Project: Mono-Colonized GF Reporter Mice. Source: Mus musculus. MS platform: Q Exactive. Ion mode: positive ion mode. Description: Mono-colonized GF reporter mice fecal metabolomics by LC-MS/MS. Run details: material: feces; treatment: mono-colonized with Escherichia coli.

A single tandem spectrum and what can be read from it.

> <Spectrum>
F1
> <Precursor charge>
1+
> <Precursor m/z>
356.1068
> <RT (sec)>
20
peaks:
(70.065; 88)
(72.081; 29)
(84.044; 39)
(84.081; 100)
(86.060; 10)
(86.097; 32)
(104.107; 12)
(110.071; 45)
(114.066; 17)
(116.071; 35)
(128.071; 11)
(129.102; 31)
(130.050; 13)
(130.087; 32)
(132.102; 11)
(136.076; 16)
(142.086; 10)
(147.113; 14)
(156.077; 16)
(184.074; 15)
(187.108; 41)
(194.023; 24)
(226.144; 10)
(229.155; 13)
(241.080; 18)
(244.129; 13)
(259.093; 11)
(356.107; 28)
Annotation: C12H19N3NaO8+; most likely C12H19N3O8 as [M+Na]+. No structure assigned. This ion alone may not settle the call. Confidence 0.93.
Annotated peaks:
  356.107 C12H19N3NaO8+ (precursor)
  259.093 C10H15N2O6+ (loss of C2H4NNaO2)
  244.129 C10H18N3O4+
  241.080 C8H14N2NaO5+
  187.108 C8H15N2O3+
  184.074 C10H11NNaO+
  156.077 C6H10N3O2+
  147.113 C6H15N2O2+
  142.086 C7H12NO2+
  136.076 C8H10NO+
  132.102 C6H14NO2+
  130.087 C6H12NO2+
  130.050 C5H8NO3+
  129.102 C6H13N2O+
  128.071 C6H10NO2+
  116.071 C5H10NO2+
  114.066 C4H8N3O+
  110.071 C5H8N3+
  104.107 C5H14NO+
  86.097 C5H12N+
  86.060 C4H8NO+
  84.081 C5H10N+
  84.044 C4H6NO+
  72.081 C4H10N+
  70.065 C4H8N+
